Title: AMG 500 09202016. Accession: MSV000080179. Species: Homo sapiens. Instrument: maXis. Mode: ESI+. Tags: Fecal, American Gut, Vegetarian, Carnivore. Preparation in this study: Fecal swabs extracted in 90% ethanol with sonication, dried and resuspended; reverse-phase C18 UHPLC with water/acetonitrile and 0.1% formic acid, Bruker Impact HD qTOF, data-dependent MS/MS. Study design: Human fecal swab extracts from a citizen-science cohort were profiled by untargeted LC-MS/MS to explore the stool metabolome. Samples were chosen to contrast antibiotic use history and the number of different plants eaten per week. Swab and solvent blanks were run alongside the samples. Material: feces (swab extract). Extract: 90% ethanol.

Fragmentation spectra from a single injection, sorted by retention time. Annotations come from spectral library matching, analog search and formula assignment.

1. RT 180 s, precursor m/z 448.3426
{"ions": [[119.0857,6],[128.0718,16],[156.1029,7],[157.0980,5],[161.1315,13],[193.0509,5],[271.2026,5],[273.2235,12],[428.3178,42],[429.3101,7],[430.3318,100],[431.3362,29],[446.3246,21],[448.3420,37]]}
Ion formula C27H46NO4+; adduct and structure open. Estimated probability 1.00.
Peak assignments: 448.3420 = C27H46NO4+ (precursor); 430.3318 = C27H44NO3+ (H2O lost); 273.2235 = C19H29O+; 193.0509 = C10H9O4+; 156.1029 = C8H14NO2+; 128.0718 = C6H10NO2+; 119.0857 = C9H11+

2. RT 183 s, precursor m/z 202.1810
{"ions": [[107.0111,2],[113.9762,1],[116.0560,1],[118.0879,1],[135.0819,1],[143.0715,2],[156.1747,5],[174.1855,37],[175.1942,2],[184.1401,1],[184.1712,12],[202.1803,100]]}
Ion C11H24NO2+, likely [M+H]+ of C11H23NO2; structure open. Estimated probability 0.96.
Peak assignments: 202.1803 = C11H24NO2+ (precursor); 184.1712 = C11H22NO+ (H2O lost); 174.1855 = C10H24NO+ (CO lost); 156.1747 = C10H22N+ (CH2O2 lost)
Possible structures for C11H23NO2 [M+H]+ (probability): CCCCCCCCN(C=O)CCO (in silico): 18%; something else: 82%

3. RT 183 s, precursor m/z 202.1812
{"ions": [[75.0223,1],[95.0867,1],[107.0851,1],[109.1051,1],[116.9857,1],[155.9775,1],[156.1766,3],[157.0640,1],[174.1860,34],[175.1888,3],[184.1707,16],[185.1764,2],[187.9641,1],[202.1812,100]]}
Ion C11H24NO2+, likely [M+H]+ of C11H23NO2; structure open. Estimated probability 0.96.
Peak assignments: 202.1812 = C11H24NO2+ (precursor); 184.1707 = C11H22NO+ (H2O lost); 174.1860 = C10H24NO+ (CO lost)
Possible structures for C11H23NO2 [M+H]+ (probability): CCCCCCCCN(C=O)CCO (in silico): 18%; something else: 82%

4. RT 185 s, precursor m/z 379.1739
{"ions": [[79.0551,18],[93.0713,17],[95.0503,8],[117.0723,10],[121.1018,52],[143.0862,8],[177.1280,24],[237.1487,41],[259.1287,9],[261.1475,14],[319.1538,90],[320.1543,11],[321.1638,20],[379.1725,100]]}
Ion C18H28NaO7+, likely [M+Na]+ of C18H28O7; structure open. Class: Carboxylic acids and derivatives. Estimated probability 0.94.
Peak assignments: 379.1725 = C18H28NaO7+ (precursor); 237.1487 = C14H21O3+; 177.1280 = C12H17O+; 143.0862 = C11H11+; 121.1018 = C9H13+; 95.0503 = C6H7O+; 79.0551 = C6H7+

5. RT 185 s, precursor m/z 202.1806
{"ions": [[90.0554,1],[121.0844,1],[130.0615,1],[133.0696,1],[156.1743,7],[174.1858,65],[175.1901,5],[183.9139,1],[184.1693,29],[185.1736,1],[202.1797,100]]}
Ion C11H24NO2+, likely [M+H]+ of C11H23NO2; structure open. Estimated probability 0.97.
Peak assignments: 202.1797 = C11H24NO2+ (precursor); 184.1693 = C11H22NO+ (H2O lost); 174.1858 = C10H24NO+ (CO lost); 156.1743 = C10H22N+ (CH2O2 lost)
Possible structures for C11H23NO2 [M+H]+ (probability): CCCCCCCCN(C=O)CCO (in silico): 18%; something else: 82%

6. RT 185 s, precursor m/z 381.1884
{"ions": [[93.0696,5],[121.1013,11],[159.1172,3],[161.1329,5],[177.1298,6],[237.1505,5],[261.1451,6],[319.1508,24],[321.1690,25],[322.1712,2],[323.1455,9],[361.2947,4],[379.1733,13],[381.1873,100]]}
Ion C18H30NaO7+, likely [M+Na]+ of C18H30O7; structure open. Estimated probability 0.95.
Peak assignments: 381.1873 = C18H30NaO7+ (precursor); 323.1455 = C15H24NaO6+ (C3H6O lost); 321.1690 = C16H26NaO5+ (C2H4O2 lost); 319.1508 = C16H24NaO5+ (C2H6O2 lost); 261.1451 = C14H22NaO3+; 237.1505 = C14H21O3+; 161.1329 = C12H17+; 159.1172 = C12H15+; 121.1013 = C9H13+; 93.0696 = C7H9+
Possible structures for C18H30O7 [M+Na]+ (probability): 2-[6-(2,4-diacetyloxybutyl)-3-methyloxan-2-yl]ethyl acetate, CC(=O)OCCC(CC1CCC(C)C(CCOC(C)=O)O1)OC(C)=O: 15%; something else: 85%

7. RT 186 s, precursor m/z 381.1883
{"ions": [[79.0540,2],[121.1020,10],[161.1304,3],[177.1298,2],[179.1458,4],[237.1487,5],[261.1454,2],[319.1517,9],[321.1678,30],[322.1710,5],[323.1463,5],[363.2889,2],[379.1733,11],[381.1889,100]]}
Ion C18H30NaO7+, likely [M+Na]+ of C18H30O7; structure open. Estimated probability 0.96.
Peak assignments: 381.1889 = C18H30NaO7+ (precursor); 323.1463 = C15H24NaO6+ (C3H6O lost); 321.1678 = C16H26NaO5+ (C2H4O2 lost); 319.1517 = C16H24NaO5+ (C2H6O2 lost); 261.1454 = C14H22NaO3+; 237.1487 = C14H21O3+; 121.1020 = C9H13+; 79.0540 = C6H7+
Possible structures for C18H30O7 [M+Na]+ (probability): 2-[6-(2,4-diacetyloxybutyl)-3-methyloxan-2-yl]ethyl acetate, CC(=O)OCCC(CC1CCC(C)C(CCOC(C)=O)O1)OC(C)=O: 16%; something else: 84%

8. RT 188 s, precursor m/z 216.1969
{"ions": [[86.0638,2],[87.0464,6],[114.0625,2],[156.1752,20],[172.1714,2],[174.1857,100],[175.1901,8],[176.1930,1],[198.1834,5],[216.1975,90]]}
Ion C12H26NO2+, likely [M+H]+ of C12H25NO2; structure open. Class: Carboxylic acids and derivatives. Estimated probability 1.00.
Peak assignments: 216.1975 = C12H26NO2+ (precursor); 174.1857 = C10H24NO+ (C2H2O lost); 156.1752 = C10H22N+ (C2H4O2 lost)
Possible structures for C12H25NO2 [M+H]+ (probability): CCCCCCCCN(CCO)C(C)=O (in silico): 20%; something else: 80%

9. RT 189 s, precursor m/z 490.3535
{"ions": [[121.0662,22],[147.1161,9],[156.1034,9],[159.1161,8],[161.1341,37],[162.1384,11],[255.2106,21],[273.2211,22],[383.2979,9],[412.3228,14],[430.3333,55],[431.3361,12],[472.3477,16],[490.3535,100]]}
Ion C29H48NO5+, likely [M+H]+ of C29H47NO5; structure open. Estimated probability 0.91.
Peak assignments: 490.3535 = C29H48NO5+ (precursor); 430.3333 = C27H44NO3+ (C2H4O2 lost); 412.3228 = C27H42NO2+ (C2H6O3 lost); 383.2979 = C26H39O2+; 273.2211 = C19H29O+; 255.2106 = C19H27+; 156.1034 = C8H14NO2+; 121.0662 = C8H9O+
Possible structures for C29H47NO5 [M+H]+ (probability): CC(=O)OC1CC(CO)CNC12OC1CC3C4CCC5CC(O)CCC5(C)C4CCC3(C)C1C2C (in silico): 15%; CC(=O)OC1CCC2(C)C(CCC3C2CCC2(C)C3CC3OC4(NCC(CO)CC4O)C(C)C32)C1 (in silico): 3%; something else: 82%

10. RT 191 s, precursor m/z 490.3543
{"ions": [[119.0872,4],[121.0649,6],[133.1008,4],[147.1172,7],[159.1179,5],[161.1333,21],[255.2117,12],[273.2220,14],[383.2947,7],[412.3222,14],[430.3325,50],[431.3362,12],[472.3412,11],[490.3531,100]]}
Ion formula C29H48NO5+; adduct and structure open. Class: Steroids and steroid derivatives. Estimated probability 1.00.
Peak assignments: 490.3531 = C29H48NO5+ (precursor); 472.3412 = C29H46NO4+ (H2O lost); 430.3325 = C27H44NO3+ (C2H4O2 lost); 412.3222 = C27H42NO2+ (C2H6O3 lost); 383.2947 = C26H39O2+; 273.2220 = C19H29O+; 255.2117 = C19H27+; 161.1333 = C12H17+; 159.1179 = C12H15+; 147.1172 = C11H15+; 133.1008 = C10H13+; 121.0649 = C8H9O+

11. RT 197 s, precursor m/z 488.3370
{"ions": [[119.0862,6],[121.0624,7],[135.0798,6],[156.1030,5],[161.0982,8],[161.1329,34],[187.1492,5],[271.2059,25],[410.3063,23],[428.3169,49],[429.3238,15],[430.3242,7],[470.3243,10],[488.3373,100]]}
Ion C29H46NO5+, likely [M+H]+ of C29H45NO5; structure open. Estimated probability 0.92.
Peak assignments: 488.3373 = C29H46NO5+ (precursor); 429.3238 = C27H43NO3+•; 428.3169 = C27H42NO3+ (C2H4O2 lost); 410.3063 = C27H40NO2+ (C2H6O3 lost); 271.2059 = C19H27O+; 187.1492 = C14H19+; 161.1329 = C12H17+; 156.1030 = C8H14NO2+; 135.0798 = C9H11O+; 119.0862 = C9H11+

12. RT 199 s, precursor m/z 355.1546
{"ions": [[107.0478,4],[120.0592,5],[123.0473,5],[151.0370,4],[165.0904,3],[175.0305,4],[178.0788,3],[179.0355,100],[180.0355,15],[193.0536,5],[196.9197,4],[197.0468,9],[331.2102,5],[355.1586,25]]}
Ion C21H23O5+, likely [M+H]+ of C21H22O5; structure open. Class: Flavonoids. Estimated probability 0.92.
Peak assignments: 355.1586 = C21H23O5+ (precursor); 179.0355 = C9H7O4+
Possible structures for C21H22O5 [M+H]+ (probability): isoxanthohumol, COc1cc(O)c(CC=C(C)C)c2c1C(=O)CC(c1ccc(O)cc1)O2: 25%; CC(C)=CCc1c(O)cc(O)c2c1OC(c1ccc(O)cc1)CC(=O)C2: 4%; something else: 71%

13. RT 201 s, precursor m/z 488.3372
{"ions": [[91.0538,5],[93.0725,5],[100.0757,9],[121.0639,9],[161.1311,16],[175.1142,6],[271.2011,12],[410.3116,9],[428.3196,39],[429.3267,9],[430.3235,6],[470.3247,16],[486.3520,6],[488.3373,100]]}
Ion formula C29H46NO5+; adduct and structure open. Class: Steroids and steroid derivatives. Estimated probability 0.91.
Peak assignments: 488.3373 = C29H46NO5+ (precursor); 470.3247 = C29H44NO4+ (H2O lost); 429.3267 = C27H43NO3+•; 428.3196 = C27H42NO3+ (C2H4O2 lost); 100.0757 = C5H10NO+; 91.0538 = C7H7+

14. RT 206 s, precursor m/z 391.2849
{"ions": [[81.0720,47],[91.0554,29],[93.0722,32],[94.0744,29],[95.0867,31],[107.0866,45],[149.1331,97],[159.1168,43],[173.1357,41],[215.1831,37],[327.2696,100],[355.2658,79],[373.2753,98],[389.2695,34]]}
Ion formula C24H39O4+; adduct and structure open. Class: Steroids and steroid derivatives. Estimated probability 0.99.
Peak assignments: 373.2753 = C24H37O3+ (H2O lost); 355.2658 = C24H35O2+ (2 H2O lost); 327.2696 = C23H35O+ (CH2O2 + H2O lost); 159.1168 = C12H15+; 149.1331 = C11H17+; 107.0866 = C8H11+; 95.0867 = C7H11+; 91.0554 = C7H7+

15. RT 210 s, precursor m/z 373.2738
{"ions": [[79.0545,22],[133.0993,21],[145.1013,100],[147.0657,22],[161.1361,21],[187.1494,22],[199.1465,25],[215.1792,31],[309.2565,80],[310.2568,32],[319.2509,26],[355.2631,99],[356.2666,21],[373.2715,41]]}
Ion formula C24H37O3+; adduct and structure open. Class: Steroids and steroid derivatives. Estimated probability 1.00.
Peak assignments: 373.2715 = C24H37O3+ (precursor); 355.2631 = C24H35O2+ (H2O lost); 309.2565 = C23H33+ (CH2O2 + H2O lost); 215.1792 = C16H23+; 187.1494 = C14H19+; 145.1013 = C11H13+; 79.0545 = C6H7+

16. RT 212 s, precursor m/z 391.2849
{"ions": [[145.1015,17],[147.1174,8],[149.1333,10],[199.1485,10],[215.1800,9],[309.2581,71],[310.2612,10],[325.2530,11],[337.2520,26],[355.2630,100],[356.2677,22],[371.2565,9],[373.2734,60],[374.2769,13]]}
C24H38O4, seen as [M+H]+. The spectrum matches 12-Ketolithocholic acid, CC(CCC(=O)O)C1CCC2C3CCC4CC(O)CCC4(C)C3CC(=O)C12C (MSI level 2).
Peak assignments: 373.2734 = C24H37O3+ (H2O lost); 355.2630 = C24H35O2+ (2 H2O lost); 337.2520 = C24H33O+ (3 H2O lost); 309.2581 = C23H33+ (CH6O4 lost); 215.1800 = C16H23+; 199.1485 = C15H19+; 149.1333 = C11H17+; 147.1174 = C11H15+; 145.1015 = C11H13+

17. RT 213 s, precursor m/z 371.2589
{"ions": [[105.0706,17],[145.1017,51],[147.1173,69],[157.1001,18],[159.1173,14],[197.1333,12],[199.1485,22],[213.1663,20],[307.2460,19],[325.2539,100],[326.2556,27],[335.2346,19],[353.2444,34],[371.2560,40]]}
Ion formula C24H35O3+; adduct and structure open. Class: Steroids and steroid derivatives. Estimated probability 1.00.
Peak assignments: 371.2560 = C24H35O3+ (precursor); 325.2539 = C23H33O+ (CH2O2 lost); 199.1485 = C15H19+; 197.1333 = C15H17+; 159.1173 = C12H15+; 147.1173 = C11H15+; 145.1017 = C11H13+; 105.0706 = C8H9+

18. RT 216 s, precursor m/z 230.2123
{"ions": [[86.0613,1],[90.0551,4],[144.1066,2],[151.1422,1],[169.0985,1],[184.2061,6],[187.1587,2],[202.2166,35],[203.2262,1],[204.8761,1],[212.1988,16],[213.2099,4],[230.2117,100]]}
Ion C13H28NO2+, likely [M+H]+ of C13H27NO2; structure open. Estimated probability 0.96.
Peak assignments: 230.2117 = C13H28NO2+ (precursor); 202.2166 = C12H28NO+ (CO lost); 184.2061 = C12H26N+ (CH2O2 lost); 90.0551 = C3H8NO2+

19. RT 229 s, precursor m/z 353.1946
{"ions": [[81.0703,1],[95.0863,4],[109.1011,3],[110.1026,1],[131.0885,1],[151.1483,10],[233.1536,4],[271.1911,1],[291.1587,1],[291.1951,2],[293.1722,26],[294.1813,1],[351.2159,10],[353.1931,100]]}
Ion C17H30NaO6+, likely [M+Na]+ of C17H30O6; structure open. Estimated probability 0.99.
Peak assignments: 353.1931 = C17H30NaO6+ (precursor); 293.1722 = C15H26NaO4+ (C2H4O2 lost); 291.1951 = C16H28NaO3+ (CH2O3 lost); 233.1536 = C15H21O2+; 151.1483 = C11H19+; 109.1011 = C8H13+; 95.0863 = C7H11+
Possible structures for C17H30O6 [M+Na]+ (probability): (3,7-diacetyloxy-2,8-dimethylnonan-5-yl) acetate, CC(=O)OC(CC(OC(C)=O)C(C)C)CC(OC(C)=O)C(C)C: 11%; 2,2-bis(acetyloxymethyl)nonyl acetate, CCCCCCCC(COC(C)=O)(COC(C)=O)COC(C)=O: 11%; something else: 78%

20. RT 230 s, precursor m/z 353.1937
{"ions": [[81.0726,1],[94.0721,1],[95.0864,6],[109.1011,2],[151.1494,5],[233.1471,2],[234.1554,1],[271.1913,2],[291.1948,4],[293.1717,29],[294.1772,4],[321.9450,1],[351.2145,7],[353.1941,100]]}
Ion C17H30NaO6+, likely [M+Na]+ of C17H30O6; structure open. Estimated probability 0.97.
Peak assignments: 353.1941 = C17H30NaO6+ (precursor); 293.1717 = C15H26NaO4+ (C2H4O2 lost); 291.1948 = C16H28NaO3+ (CH2O3 lost); 271.1913 = C15H27O4+ (C2H3NaO2 lost); 151.1494 = C11H19+; 109.1011 = C8H13+; 95.0864 = C7H11+
Possible structures for C17H30O6 [M+Na]+ (probability): (3,7-diacetyloxy-2,8-dimethylnonan-5-yl) acetate, CC(=O)OC(CC(OC(C)=O)C(C)C)CC(OC(C)=O)C(C)C: 11%; 2,2-bis(acetyloxymethyl)nonyl acetate, CCCCCCCC(COC(C)=O)(COC(C)=O)COC(C)=O: 11%; something else: 78%
